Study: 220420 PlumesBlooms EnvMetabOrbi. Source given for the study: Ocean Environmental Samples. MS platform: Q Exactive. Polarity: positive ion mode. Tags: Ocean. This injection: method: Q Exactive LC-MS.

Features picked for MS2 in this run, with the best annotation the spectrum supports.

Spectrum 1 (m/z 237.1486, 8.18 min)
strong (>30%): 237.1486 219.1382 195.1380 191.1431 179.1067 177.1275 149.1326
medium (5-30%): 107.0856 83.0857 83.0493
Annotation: Likely formula C14H20O3 ([M+H]+, ion C14H21O3+). (p = 0.78).
Peak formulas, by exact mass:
83.0493: C5H7O+
83.0857: C6H11+
107.0856: C8H11+
149.1326: C11H17+ (loss of C3H4O3)
177.1275: C12H17O+ (loss of C2H4O2)
179.1067: C11H15O2+ (loss of C3H6O)
191.1431: C13H19O+ (loss of CH2O2)
195.1380: C12H19O2+ (loss of C2H2O)
219.1382: C14H19O2+ (loss of H2O)
237.1486: C14H21O3+ precursor

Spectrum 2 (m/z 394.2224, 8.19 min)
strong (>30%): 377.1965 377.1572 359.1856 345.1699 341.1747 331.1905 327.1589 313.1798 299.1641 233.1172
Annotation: Likely formula C21H28O6 ([M+NH4]+, ion C21H32NO6+). (p = 0.96).
Peak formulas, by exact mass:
233.1172: C14H17O3+
299.1641: C19H23O3+ (loss of C2H9NO3)
313.1798: C20H25O3+ (loss of CH7NO3)
327.1589: C20H23O4+ (loss of CH9NO2)
331.1905: C20H27O4+ (loss of CH5NO2)
341.1747: C21H25O4+ (loss of 2 H2O + NH3)
345.1699: C20H25O5+ (loss of CH7NO)
359.1856: C21H27O5+ (loss of H2O + NH3)
377.1965: C21H29O6+ (loss of NH3)

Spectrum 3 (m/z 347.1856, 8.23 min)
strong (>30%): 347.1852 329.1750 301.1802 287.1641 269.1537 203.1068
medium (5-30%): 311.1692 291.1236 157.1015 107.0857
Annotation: Ion formula C20H27O5+; adduct and structure open. (p = 0.99).
Peak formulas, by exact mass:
107.0857: C8H11+
157.1015: C12H13+
203.1068: C13H15O2+
269.1537: C18H21O2+ (loss of C2H6O3)
287.1641: C18H23O3+ (loss of C2H4O2)
291.1236: C16H19O5+ (loss of C4H8)
301.1802: C19H25O3+ (loss of CH2O2)
329.1750: C20H25O4+ (loss of H2O)
347.1852: C20H27O5+ precursor

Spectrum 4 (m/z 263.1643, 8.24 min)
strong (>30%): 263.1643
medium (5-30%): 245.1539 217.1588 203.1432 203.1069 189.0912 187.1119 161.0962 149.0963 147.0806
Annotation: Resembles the [M+H]+ spectrum of Damsin (C=C1C(=O)OC2C1CCC(C)C1CCC(=O)C12C, m/z 249.1485); the precursor differs by +CH2. Likely C16H22O3, observed as [M+H]+. Treat the relationship as a lead only.
Peak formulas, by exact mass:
147.0806: C10H11O+
149.0963: C10H13O+
161.0962: C11H13O+
187.1119: C13H15O+ (loss of C3H8O2)
189.0912: C12H13O2+ (loss of C4H10O)
203.1069: C13H15O2+ (loss of C3H8O)
203.1432: C14H19O+ (loss of C2H4O2)
217.1588: C15H21O+ (loss of CH2O2)
245.1539: C16H21O2+ (loss of H2O)
263.1643: C16H23O3+ precursor

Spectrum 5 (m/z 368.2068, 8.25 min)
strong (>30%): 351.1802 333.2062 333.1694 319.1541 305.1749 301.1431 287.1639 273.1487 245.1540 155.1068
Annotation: Likely formula C19H26O6 ([M+NH4]+, ion C19H30NO6+). (p = 0.96).
Peak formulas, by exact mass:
155.1068: C9H15O2+
245.1540: C16H21O2+
273.1487: C17H21O3+ (loss of C2H9NO3)
287.1639: C18H23O3+ (loss of CH7NO3)
301.1431: C18H21O4+ (loss of CH9NO2)
305.1749: C18H25O4+ (loss of CH5NO2)
319.1541: C18H23O5+ (loss of CH7NO)
333.1694: C19H25O5+ (loss of H2O + NH3)
351.1802: C19H27O6+ (loss of NH3)

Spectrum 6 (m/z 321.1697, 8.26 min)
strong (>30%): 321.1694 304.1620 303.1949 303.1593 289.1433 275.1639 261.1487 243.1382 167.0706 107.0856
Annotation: Likely formula C18H24O5 ([M+H]+, ion C18H25O5+). (p = 0.85).
Peak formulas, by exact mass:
107.0856: C8H11+
167.0706: C9H11O3+
243.1382: C16H19O2+ (loss of C2H6O3)
261.1487: C16H21O3+ (loss of C2H4O2)
275.1639: C17H23O3+ (loss of CH2O2)
289.1433: C17H21O4+ (loss of CH4O)
303.1593: C18H23O4+ (loss of H2O)
321.1694: C18H25O5+ precursor

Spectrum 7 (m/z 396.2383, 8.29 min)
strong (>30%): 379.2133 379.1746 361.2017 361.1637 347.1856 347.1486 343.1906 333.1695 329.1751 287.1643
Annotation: Likely formula C21H30O6 ([M+NH4]+, ion C21H34NO6+). (p = 0.97).
Peak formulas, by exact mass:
287.1643: C18H23O3+
329.1751: C20H25O4+ (loss of CH9NO2)
333.1695: C19H25O5+ (loss of C2H9NO)
343.1906: C21H27O4+ (loss of 2 H2O + NH3)
347.1856: C20H27O5+ (loss of CH7NO)
361.2017: C21H29O5+ (loss of H2O + NH3)

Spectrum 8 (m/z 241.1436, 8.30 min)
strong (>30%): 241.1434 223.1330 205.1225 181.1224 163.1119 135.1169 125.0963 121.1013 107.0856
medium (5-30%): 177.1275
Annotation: Likely formula C13H20O4 ([M+H]+, ion C13H21O4+). (p = 0.96).
Peak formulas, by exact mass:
107.0856: C8H11+
121.1013: C9H13+
125.0963: C8H13O+
135.1169: C10H15+
163.1119: C11H15O+ (loss of C2H6O3)
177.1275: C12H17O+ (loss of CH2O2 + H2O)
181.1224: C11H17O2+ (loss of C2H4O2)
205.1225: C13H17O2+ (loss of 2 H2O)
223.1330: C13H19O3+ (loss of H2O)
241.1434: C13H21O4+ precursor

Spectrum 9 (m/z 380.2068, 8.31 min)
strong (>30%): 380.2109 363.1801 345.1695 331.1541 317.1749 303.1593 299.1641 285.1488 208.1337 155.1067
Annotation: Ion formula C20H30NO6+; adduct and structure open. (p = 1.00).
Peak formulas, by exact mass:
155.1067: C9H15O2+
208.1337: C12H18NO2+
285.1488: C18H21O3+ (loss of C2H9NO3)
299.1641: C19H23O3+ (loss of CH7NO3)
303.1593: C18H23O4+ (loss of C2H7NO2)
317.1749: C19H25O4+ (loss of CH5NO2)
331.1541: C19H23O5+ (loss of CH7NO)
345.1695: C20H25O5+ (loss of H2O + NH3)
363.1801: C20H27O6+ (loss of NH3)
380.2109: C20H30NO6+ precursor

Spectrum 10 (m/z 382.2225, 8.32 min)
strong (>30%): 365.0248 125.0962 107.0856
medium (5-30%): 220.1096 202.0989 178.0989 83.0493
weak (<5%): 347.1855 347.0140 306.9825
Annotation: Likely formula C20H28O6 ([M+NH4]+, ion C20H32NO6+). (p = 0.99).
Peak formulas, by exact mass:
83.0493: C5H7O+
107.0856: C8H11+
125.0962: C8H13O+

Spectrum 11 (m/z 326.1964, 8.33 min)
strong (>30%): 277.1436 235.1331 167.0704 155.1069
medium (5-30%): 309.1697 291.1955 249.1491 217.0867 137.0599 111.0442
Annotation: Ion formula C17H28NO5+; adduct and structure open. (p = 0.99).
Peak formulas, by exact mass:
111.0442: C6H7O2+
137.0599: C8H9O2+
155.1069: C9H15O2+
167.0704: C9H11O3+
235.1331: C14H19O3+ (loss of C3H9NO2)
249.1491: C15H21O3+ (loss of C2H7NO2)
277.1436: C16H21O4+ (loss of CH7NO)
309.1697: C17H25O5+ (loss of NH3)

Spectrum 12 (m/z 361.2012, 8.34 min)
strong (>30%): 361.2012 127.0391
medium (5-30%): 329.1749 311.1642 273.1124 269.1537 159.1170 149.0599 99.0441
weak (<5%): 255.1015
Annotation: Ion formula C21H29O5+; adduct and structure open. (p = 0.98).
Peak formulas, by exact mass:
99.0441: C5H7O2+
127.0391: C6H7O3+
149.0599: C9H9O2+
159.1170: C12H15+
269.1537: C18H21O2+ (loss of C3H8O3)
273.1124: C16H17O4+ (loss of C5H12O)
311.1642: C20H23O3+ (loss of CH6O2)
329.1749: C20H25O4+ (loss of CH4O)
361.2012: C21H29O5+ precursor

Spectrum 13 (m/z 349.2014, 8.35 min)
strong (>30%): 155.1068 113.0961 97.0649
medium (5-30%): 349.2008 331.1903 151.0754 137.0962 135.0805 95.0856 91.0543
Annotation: Ion formula C20H29O5+; adduct and structure open. (p = 1.00).
Peak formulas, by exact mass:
91.0543: C7H7+
95.0856: C7H11+
97.0649: C6H9O+
113.0961: C7H13O+
135.0805: C9H11O+
137.0962: C9H13O+
151.0754: C9H11O2+
155.1068: C9H15O2+
331.1903: C20H27O4+ (loss of H2O)
349.2008: C20H29O5+ precursor

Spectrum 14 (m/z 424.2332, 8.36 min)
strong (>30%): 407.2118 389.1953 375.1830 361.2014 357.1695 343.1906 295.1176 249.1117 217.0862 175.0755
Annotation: Likely formula C22H30O7 ([M+NH4]+, ion C22H34NO7+). (p = 0.96).
Peak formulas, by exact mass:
175.0755: C11H11O2+
217.0862: C13H13O3+
249.1117: C14H17O4+
295.1176: C15H19O6+
343.1906: C21H27O4+ (loss of CH7NO3)
357.1695: C21H25O5+ (loss of CH9NO2)
361.2014: C21H29O5+ (loss of CH5NO2)
389.1953: C22H29O6+ (loss of H2O + NH3)

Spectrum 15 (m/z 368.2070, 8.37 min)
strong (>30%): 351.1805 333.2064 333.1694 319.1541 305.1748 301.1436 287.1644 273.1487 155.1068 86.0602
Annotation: Ion formula C19H30NO6+; adduct and structure open. (p = 1.00).
Peak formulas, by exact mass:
155.1068: C9H15O2+
273.1487: C17H21O3+ (loss of C2H9NO3)
287.1644: C18H23O3+ (loss of CH7NO3)
301.1436: C18H21O4+ (loss of CH9NO2)
305.1748: C18H25O4+ (loss of CH5NO2)
319.1541: C18H23O5+ (loss of CH7NO)
333.1694: C19H25O5+ (loss of H2O + NH3)
351.1805: C19H27O6+ (loss of NH3)

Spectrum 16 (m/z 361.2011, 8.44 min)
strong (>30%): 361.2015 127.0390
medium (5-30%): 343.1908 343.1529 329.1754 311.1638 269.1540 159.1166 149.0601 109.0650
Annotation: Ion formula C21H29O5+; adduct and structure open. (p = 1.00).
Peak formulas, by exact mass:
109.0650: C7H9O+
127.0390: C6H7O3+
149.0601: C9H9O2+
159.1166: C12H15+
269.1540: C18H21O2+ (loss of C3H8O3)
311.1638: C20H23O3+ (loss of CH6O2)
329.1754: C20H25O4+ (loss of CH4O)
343.1908: C21H27O4+ (loss of H2O)
361.2015: C21H29O5+ precursor

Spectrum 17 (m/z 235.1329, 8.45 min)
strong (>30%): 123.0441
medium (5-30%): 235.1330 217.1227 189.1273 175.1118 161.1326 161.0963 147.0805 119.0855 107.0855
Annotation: Ion formula C14H19O3+; adduct and structure open. (p = 1.00).
Peak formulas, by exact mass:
107.0855: C8H11+
119.0855: C9H11+
123.0441: C7H7O2+
147.0805: C10H11O+ (loss of C4H8O2)
161.0963: C11H13O+ (loss of C3H6O2)
161.1326: C12H17+ (loss of C2H2O3)
175.1118: C12H15O+ (loss of C2H4O2)
189.1273: C13H17O+ (loss of CH2O2)
217.1227: C14H17O2+ (loss of H2O)
235.1330: C14H19O3+ precursor

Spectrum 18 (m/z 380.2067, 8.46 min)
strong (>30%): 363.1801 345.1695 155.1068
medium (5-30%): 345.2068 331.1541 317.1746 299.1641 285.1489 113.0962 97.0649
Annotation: Likely formula C20H26O6 ([M+NH4]+, ion C20H30NO6+). (p = 0.97).
Peak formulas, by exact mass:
97.0649: C6H9O+
113.0962: C7H13O+
155.1068: C9H15O2+
285.1489: C18H21O3+ (loss of C2H9NO3)
299.1641: C19H23O3+ (loss of CH7NO3)
317.1746: C19H25O4+ (loss of CH5NO2)
331.1541: C19H23O5+ (loss of CH7NO)
345.1695: C20H25O5+ (loss of H2O + NH3)
363.1801: C20H27O6+ (loss of NH3)

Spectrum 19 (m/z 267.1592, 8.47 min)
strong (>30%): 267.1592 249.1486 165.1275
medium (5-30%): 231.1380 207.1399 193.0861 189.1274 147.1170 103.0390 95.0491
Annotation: Ion formula C15H23O4+; adduct and structure open. (p = 1.00).
Peak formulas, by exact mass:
95.0491: C6H7O+
103.0390: C4H7O3+
147.1170: C11H15+
165.1275: C11H17O+
189.1274: C13H17O+ (loss of C2H6O3)
193.0861: C11H13O3+ (loss of C4H10O)
231.1380: C15H19O2+ (loss of 2 H2O)
249.1486: C15H21O3+ (loss of H2O)
267.1592: C15H23O4+ precursor

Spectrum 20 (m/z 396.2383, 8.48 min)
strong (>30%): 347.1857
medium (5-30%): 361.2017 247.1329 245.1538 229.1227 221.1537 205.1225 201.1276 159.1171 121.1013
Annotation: Likely formula C21H30O6 ([M+NH4]+, ion C21H34NO6+). (p = 0.98).
Peak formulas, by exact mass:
121.1013: C9H13+
159.1171: C12H15+
201.1276: C14H17O+
205.1225: C13H17O2+
221.1537: C14H21O2+
245.1538: C16H21O2+
247.1329: C15H19O3+
347.1857: C20H27O5+ (loss of CH7NO)
361.2017: C21H29O5+ (loss of H2O + NH3)

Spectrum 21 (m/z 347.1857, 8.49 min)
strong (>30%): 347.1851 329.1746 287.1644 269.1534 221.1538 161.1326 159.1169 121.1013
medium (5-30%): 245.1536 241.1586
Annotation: Ion formula C20H27O5+; adduct and structure open. (p = 1.00).
Peak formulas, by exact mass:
121.1013: C9H13+
159.1169: C12H15+
161.1326: C12H17+
221.1538: C14H21O2+
241.1586: C17H21O+
245.1536: C16H21O2+
269.1534: C18H21O2+ (loss of C2H6O3)
287.1644: C18H23O3+ (loss of C2H4O2)
329.1746: C20H25O4+ (loss of H2O)
347.1851: C20H27O5+ precursor

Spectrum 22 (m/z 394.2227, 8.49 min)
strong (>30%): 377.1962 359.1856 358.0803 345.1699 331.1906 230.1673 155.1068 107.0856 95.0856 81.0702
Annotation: Likely formula C21H28O6 ([M+NH4]+, ion C21H32NO6+). (p = 0.99).
Peak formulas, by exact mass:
81.0702: C6H9+
95.0856: C7H11+
107.0856: C8H11+
155.1068: C9H15O2+
230.1673: C16H22O+•
331.1906: C20H27O4+ (loss of CH5NO2)
345.1699: C20H25O5+ (loss of CH7NO)
359.1856: C21H27O5+ (loss of H2O + NH3)
377.1962: C21H29O6+ (loss of NH3)

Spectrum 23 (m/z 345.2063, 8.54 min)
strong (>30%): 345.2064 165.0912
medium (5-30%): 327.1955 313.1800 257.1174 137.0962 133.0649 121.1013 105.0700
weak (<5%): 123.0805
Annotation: Ion formula C21H29O4+; adduct and structure open. (p = 1.00).
Peak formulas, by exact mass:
105.0700: C8H9+
121.1013: C9H13+
123.0805: C8H11O+
133.0649: C9H9O+
137.0962: C9H13O+
165.0912: C10H13O2+
257.1174: C16H17O3+ (loss of C5H12O)
313.1800: C20H25O3+ (loss of CH4O)
327.1955: C21H27O3+ (loss of H2O)
345.2064: C21H29O4+ precursor

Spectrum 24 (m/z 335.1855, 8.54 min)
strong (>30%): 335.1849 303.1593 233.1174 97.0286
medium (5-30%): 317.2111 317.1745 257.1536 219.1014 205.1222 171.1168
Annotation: Ion formula C19H27O5+; adduct and structure open. (p = 1.00).
Peak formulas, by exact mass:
97.0286: C5H5O2+
171.1168: C13H15+
205.1222: C13H17O2+
219.1014: C13H15O3+
233.1174: C14H17O3+
257.1536: C17H21O2+ (loss of C2H6O3)
303.1593: C18H23O4+ (loss of CH4O)
317.1745: C19H25O4+ (loss of H2O)
335.1849: C19H27O5+ precursor

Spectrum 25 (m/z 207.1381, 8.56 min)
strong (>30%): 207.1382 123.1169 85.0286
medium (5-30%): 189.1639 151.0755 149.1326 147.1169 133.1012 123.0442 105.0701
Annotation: Ion formula C13H19O2+; adduct and structure open. (p = 1.00).
Peak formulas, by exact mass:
85.0286: C4H5O2+
105.0701: C8H9+
123.0442: C7H7O2+ (loss of C6H12)
123.1169: C9H15+ (loss of C4H4O2)
133.1012: C10H13+ (loss of C3H6O2)
147.1169: C11H15+ (loss of C2H4O2)
149.1326: C11H17+ (loss of C2H2O2)
151.0755: C9H11O2+ (loss of C4H8)
207.1382: C13H19O2+ precursor

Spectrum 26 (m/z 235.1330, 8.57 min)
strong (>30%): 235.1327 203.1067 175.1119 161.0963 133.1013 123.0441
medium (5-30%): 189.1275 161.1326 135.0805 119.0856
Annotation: Ion formula C14H19O3+; adduct and structure open. (p = 1.00).
Peak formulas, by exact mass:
119.0856: C9H11+
123.0441: C7H7O2+
133.1013: C10H13+
135.0805: C9H11O+
161.0963: C11H13O+ (loss of C3H6O2)
161.1326: C12H17+ (loss of C2H2O3)
175.1119: C12H15O+ (loss of C2H4O2)
189.1275: C13H17O+ (loss of CH2O2)
203.1067: C13H15O2+ (loss of CH4O)
235.1327: C14H19O3+ precursor

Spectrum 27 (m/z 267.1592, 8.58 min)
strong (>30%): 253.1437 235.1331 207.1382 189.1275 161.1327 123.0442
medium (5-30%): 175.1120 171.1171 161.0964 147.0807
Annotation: Ion formula C15H23O4+; adduct and structure open. (p = 1.00).
Peak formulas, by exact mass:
123.0442: C7H7O2+
147.0807: C10H11O+
161.0964: C11H13O+
161.1327: C12H17+
171.1171: C13H15+ (loss of C2H8O4)
175.1120: C12H15O+ (loss of C3H8O3)
189.1275: C13H17O+ (loss of C2H6O3)
207.1382: C13H19O2+ (loss of C2H4O2)
235.1331: C14H19O3+ (loss of CH4O)
253.1437: C14H21O4+ (loss of CH2)

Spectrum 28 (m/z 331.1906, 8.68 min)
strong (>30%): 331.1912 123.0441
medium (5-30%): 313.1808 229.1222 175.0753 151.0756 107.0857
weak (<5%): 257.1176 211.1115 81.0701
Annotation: Ion formula C20H27O4+; adduct and structure open. (p = 1.00).
Peak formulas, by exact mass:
81.0701: C6H9+
107.0857: C8H11+
123.0441: C7H7O2+
151.0756: C9H11O2+
175.0753: C11H11O2+
211.1115: C15H15O+
229.1222: C15H17O2+
257.1176: C16H17O3+ (loss of C4H10O)
313.1808: C20H25O3+ (loss of H2O)
331.1912: C20H27O4+ precursor

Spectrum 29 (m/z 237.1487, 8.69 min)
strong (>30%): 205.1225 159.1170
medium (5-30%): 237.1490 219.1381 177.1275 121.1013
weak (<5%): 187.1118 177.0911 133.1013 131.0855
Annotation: Likely formula C14H20O3 ([M+H]+, ion C14H21O3+). (p = 0.94).
Peak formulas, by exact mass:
121.1013: C9H13+
133.1013: C10H13+
159.1170: C12H15+ (loss of C2H6O3)
177.1275: C12H17O+ (loss of C2H4O2)
205.1225: C13H17O2+ (loss of CH4O)
219.1381: C14H19O2+ (loss of H2O)
237.1490: C14H21O3+ precursor

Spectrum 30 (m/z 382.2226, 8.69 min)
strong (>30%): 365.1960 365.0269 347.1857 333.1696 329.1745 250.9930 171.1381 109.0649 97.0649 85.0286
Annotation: Likely formula C20H28O6 ([M+NH4]+, ion C20H32NO6+). (p = 0.98).
Peak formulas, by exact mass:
85.0286: C4H5O2+
97.0649: C6H9O+
109.0649: C7H9O+
171.1381: C10H19O2+
329.1745: C20H25O4+ (loss of 2 H2O + NH3)
333.1696: C19H25O5+ (loss of CH7NO)
347.1857: C20H27O5+ (loss of H2O + NH3)
365.1960: C20H29O6+ (loss of NH3)

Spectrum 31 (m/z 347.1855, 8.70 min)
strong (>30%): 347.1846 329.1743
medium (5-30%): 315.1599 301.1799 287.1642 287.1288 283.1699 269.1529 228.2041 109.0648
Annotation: Ion formula C20H27O5+; adduct and structure open. (p = 0.99).
Peak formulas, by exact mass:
109.0648: C7H9O+
269.1529: C18H21O2+ (loss of C2H6O3)
283.1699: C19H23O2+ (loss of CH2O2 + H2O)
287.1288: C17H19O4+ (loss of C3H8O)
287.1642: C18H23O3+ (loss of C2H4O2)
301.1799: C19H25O3+ (loss of CH2O2)
315.1599: C19H23O4+ (loss of CH4O)
329.1743: C20H25O4+ (loss of H2O)
347.1846: C20H27O5+ precursor

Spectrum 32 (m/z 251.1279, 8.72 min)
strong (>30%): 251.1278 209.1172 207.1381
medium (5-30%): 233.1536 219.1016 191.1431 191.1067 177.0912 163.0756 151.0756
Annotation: Ion formula C14H19O4+; adduct and structure open. (p = 1.00).
Peak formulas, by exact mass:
151.0756: C9H11O2+
163.0756: C10H11O2+ (loss of C4H8O2)
177.0912: C11H13O2+ (loss of C3H6O2)
191.1067: C12H15O2+ (loss of C2H4O2)
207.1381: C13H19O2+ (loss of CO2)
209.1172: C12H17O3+ (loss of C2H2O)
219.1016: C13H15O3+ (loss of CH4O)
251.1278: C14H19O4+ precursor

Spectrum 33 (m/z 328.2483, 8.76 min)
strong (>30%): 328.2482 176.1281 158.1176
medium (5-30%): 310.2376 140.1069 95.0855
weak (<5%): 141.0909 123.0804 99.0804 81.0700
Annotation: [M+H]+ of C18H33NO4; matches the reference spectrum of C(C)(C)CC1NC(=O)CCCCCCCC(C)OC(=O)CC1O.
Peak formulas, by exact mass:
123.0804: C8H11O+
140.1069: C8H14NO+
158.1176: C8H16NO2+
176.1281: C8H18NO3+
310.2376: C18H32NO3+ (loss of H2O)
328.2482: C18H34NO4+ precursor

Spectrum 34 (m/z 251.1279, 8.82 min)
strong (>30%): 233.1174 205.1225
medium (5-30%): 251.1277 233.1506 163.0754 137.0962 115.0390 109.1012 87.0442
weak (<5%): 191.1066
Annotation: Likely formula C14H18O4 ([M+H]+, ion C14H19O4+). (p = 0.82).
Peak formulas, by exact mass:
87.0442: C4H7O2+
109.1012: C8H13+
115.0390: C5H7O3+
137.0962: C9H13O+
163.0754: C10H11O2+ (loss of C4H8O2)
191.1066: C12H15O2+ (loss of C2H4O2)
205.1225: C13H17O2+ (loss of CH2O2)
233.1174: C14H17O3+ (loss of H2O)
251.1277: C14H19O4+ precursor

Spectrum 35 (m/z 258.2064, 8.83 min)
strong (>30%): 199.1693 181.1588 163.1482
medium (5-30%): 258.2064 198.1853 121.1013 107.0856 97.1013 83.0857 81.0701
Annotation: Ion formula C14H28NO3+; adduct and structure open. (p = 1.00).
Peak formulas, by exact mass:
81.0701: C6H9+
83.0857: C6H11+
97.1013: C7H13+
107.0856: C8H11+
121.1013: C9H13+
163.1482: C12H19+ (loss of C2H9NO3)
181.1588: C12H21O+ (loss of C2H7NO2)
198.1853: C12H24NO+ (loss of C2H4O2)
199.1693: C12H23O2+ (loss of C2H5NO)
258.2064: C14H28NO3+ precursor

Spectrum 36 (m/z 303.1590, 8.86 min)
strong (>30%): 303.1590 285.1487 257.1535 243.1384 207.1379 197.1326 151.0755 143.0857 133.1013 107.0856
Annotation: Ion formula C18H23O4+; adduct and structure open. (p = 0.98).
Peak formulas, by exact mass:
107.0856: C8H11+
133.1013: C10H13+
143.0857: C11H11+
151.0755: C9H11O2+
197.1326: C15H17+
207.1379: C13H19O2+ (loss of C5H4O2)
243.1384: C16H19O2+ (loss of C2H4O2)
257.1535: C17H21O2+ (loss of CH2O2)
285.1487: C18H21O3+ (loss of H2O)
303.1590: C18H23O4+ precursor

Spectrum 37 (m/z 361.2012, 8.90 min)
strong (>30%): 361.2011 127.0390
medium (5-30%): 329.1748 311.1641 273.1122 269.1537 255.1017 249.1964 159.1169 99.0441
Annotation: Ion formula C21H29O5+; adduct and structure open. (p = 0.98).
Peak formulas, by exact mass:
99.0441: C5H7O2+
127.0390: C6H7O3+
159.1169: C12H15+
269.1537: C18H21O2+ (loss of C3H8O3)
273.1122: C16H17O4+ (loss of C5H12O)
311.1641: C20H23O3+ (loss of CH6O2)
329.1748: C20H25O4+ (loss of CH4O)
361.2011: C21H29O5+ precursor

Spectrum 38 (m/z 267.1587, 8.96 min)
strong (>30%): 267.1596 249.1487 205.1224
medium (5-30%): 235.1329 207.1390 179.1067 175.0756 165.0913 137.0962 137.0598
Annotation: Ion formula C15H23O4+; adduct and structure open. (p = 0.98).
Peak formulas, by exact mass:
137.0598: C8H9O2+
137.0962: C9H13O+
165.0913: C10H13O2+
179.1067: C11H15O2+ (loss of C4H8O2)
205.1224: C13H17O2+ (loss of C2H6O2)
207.1390: C13H19O2+ (loss of C2H4O2)
235.1329: C14H19O3+ (loss of CH4O)
249.1487: C15H21O3+ (loss of H2O)
267.1596: C15H23O4+ precursor
